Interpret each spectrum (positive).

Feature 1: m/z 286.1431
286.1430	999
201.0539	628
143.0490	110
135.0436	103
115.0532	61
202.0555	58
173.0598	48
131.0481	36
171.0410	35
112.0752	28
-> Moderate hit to Piperine, O=C(C=CC=Cc1ccc2c(c1)OCO2)N1CCCCC1; C17H19NO3 as [M+H]+. The formula is firmer than the structure. RT 5.0 min.
Annotated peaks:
- m/z 286.1430 C17H20NO3+ precursor
- m/z 201.0539 C12H9O3+ loss of C5H11N
- m/z 173.0598 C11H9O2+ loss of C6H11NO
- m/z 143.0490 C10H7O+ loss of C7H13NO2
- m/z 135.0436 C8H7O2+ loss of C9H13NO
- m/z 115.0532 C9H7+ loss of C8H13NO3
- m/z 112.0752 C6H10NO+ loss of C11H10O2

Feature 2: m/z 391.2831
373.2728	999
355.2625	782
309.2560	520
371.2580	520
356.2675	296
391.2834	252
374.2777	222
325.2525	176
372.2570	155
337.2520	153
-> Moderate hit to 12-Ketolithocholic acid, CC(CCC(=O)O)C1CCC2C3CCC4CC(O)CCC4(C)C3CC(=O)C12C; C24H38O4 as [M+H]+. The formula is firmer than the structure. RT 5.1 min.
Annotated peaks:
- m/z 391.2834 C24H39O4+ precursor
- m/z 373.2728 C24H37O3+ loss of H2O
- m/z 355.2625 C24H35O2+ loss of 2 H2O
- m/z 337.2520 C24H33O+ loss of 3 H2O
- m/z 309.2560 C23H33+ loss of CH6O4

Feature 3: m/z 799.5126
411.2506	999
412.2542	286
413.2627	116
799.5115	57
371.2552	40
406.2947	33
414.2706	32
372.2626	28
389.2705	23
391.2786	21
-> Ion formula C48H72NaO8+; adduct and structure open. (p = 1.00). RT 5.1 min.
Annotated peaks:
- m/z 799.5115 C48H72NaO8+ precursor
- m/z 413.2627 C24H38NaO4+

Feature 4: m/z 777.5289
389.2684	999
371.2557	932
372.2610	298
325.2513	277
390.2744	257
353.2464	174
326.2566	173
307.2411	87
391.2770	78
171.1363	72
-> Ion formula C48H73O8+; adduct and structure open. (p = 1.00). RT 5.2 min.
Annotated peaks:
- m/z 389.2684 C24H37O4+
- m/z 371.2557 C24H35O3+
- m/z 353.2464 C24H33O2+
- m/z 326.2566 C23H34O+•
- m/z 325.2513 C23H33O+
- m/z 307.2411 C23H31+
- m/z 171.1363 C10H19O2+

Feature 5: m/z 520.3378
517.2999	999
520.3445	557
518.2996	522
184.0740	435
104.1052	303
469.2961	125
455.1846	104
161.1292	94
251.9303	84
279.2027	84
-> Level 3: LPC 18:2 | C26H50NO7P | [M+H]+. RT 5.7 min.
Annotated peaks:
- m/z 184.0740 C12H10NO+

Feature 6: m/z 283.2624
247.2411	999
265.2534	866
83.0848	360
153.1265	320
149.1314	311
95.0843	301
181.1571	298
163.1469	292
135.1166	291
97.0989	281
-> Ion formula C18H35O2+; adduct and structure open. Possibly formed in the source. (p = 1.00). RT 6.5 min.
Annotated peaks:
- m/z 247.2411 C18H31+ loss of 2 H2O
- m/z 181.1571 C12H21O+ loss of C6H14O
- m/z 153.1265 C10H17O+ loss of C8H18O
- m/z 149.1314 C11H17+ loss of C7H18O2
- m/z 135.1166 C10H15+ loss of C8H20O2
- m/z 95.0843 C7H11+ loss of C11H24O2
- m/z 83.0848 C6H11+

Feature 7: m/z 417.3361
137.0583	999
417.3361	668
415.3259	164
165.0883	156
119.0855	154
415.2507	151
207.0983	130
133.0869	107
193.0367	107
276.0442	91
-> Ion formula C27H45O3+; adduct and structure open. (p = 0.94). RT 6.5 min.
Annotated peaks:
- m/z 417.3361 C27H45O3+ precursor
- m/z 137.0583 C8H9O2+
- m/z 119.0855 C9H11+

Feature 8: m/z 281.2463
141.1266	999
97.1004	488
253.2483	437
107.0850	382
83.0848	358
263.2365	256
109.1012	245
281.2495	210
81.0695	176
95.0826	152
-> Ion formula C18H33O2+; adduct and structure open. (p = 1.00). RT 6.7 min.
Annotated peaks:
- m/z 263.2365 C18H31O+ loss of H2O
- m/z 141.1266 C9H17O+ loss of C9H16O
- m/z 109.1012 C8H13+ loss of C10H20O2
- m/z 107.0850 C8H11+ loss of C10H22O2
- m/z 97.1004 C7H13+ loss of C11H20O2
- m/z 83.0848 C6H11+ loss of C12H22O2
- m/z 81.0695 C6H9+

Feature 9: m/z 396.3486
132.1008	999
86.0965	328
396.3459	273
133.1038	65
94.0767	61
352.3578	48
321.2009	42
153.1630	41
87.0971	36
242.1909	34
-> [M+H]+ of C24H45NO3. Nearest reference: FA 18:1 amide of leucine; the fit is partial. RT 7.7 min.
Annotated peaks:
- m/z 396.3459 C24H46NO3+ precursor
- m/z 132.1008 C6H14NO2+
- m/z 86.0965 C5H12N+

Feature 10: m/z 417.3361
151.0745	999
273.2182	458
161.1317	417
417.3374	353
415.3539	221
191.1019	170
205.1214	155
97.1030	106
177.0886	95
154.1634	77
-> Ion formula C27H45O3+; adduct and structure open. (p = 0.98). RT 7.8 min.
Ranked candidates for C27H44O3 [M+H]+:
- Tigogenin, CC1CCC2(OC1)OC1CC3C4CCC5CC(O)CCC5(C)C4CCC3(C)C1C2C 0.26
- CC1=C(CCC(C)CO)OC2CC3C4CCC5CC(O)CCC5(C)C4CCC3(C)C12 0.08
- CCCCCCC(C)(C)c1cc(OC)c(C2C3CCC(C)(C2O)C3(C)C)c(OC)c1 0.05
- none of these 0.61
Annotated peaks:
- m/z 417.3374 C27H45O3+ precursor
- m/z 273.2182 C19H29O+ loss of C8H16O2
- m/z 205.1214 C13H17O2+
- m/z 161.1317 C12H17+
- m/z 151.0745 C9H11O2+

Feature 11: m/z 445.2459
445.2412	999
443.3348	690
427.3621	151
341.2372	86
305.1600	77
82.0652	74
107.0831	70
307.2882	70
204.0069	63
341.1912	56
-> Not annotated. RT 9.3 min.

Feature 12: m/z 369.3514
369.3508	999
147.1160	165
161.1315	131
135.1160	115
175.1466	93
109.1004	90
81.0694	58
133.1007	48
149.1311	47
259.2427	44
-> Ion formula C27H45+; adduct and structure open. Likely class: Steroids and steroid derivatives. (p = 1.00). RT 9.6 min.
Annotated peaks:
- m/z 369.3508 C27H45+ precursor
- m/z 175.1466 C13H19+ loss of C14H26
- m/z 161.1315 C12H17+
- m/z 149.1311 C11H17+
- m/z 147.1160 C11H15+
- m/z 135.1160 C10H15+
- m/z 133.1007 C10H13+
- m/z 109.1004 C8H13+
- m/z 81.0694 C6H9+

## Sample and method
Source: Homo sapiens
Acquired on: maXis
Study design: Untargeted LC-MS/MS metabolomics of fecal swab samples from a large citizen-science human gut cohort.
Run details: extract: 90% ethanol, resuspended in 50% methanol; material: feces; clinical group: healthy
Project: AmericanGut3K dataset
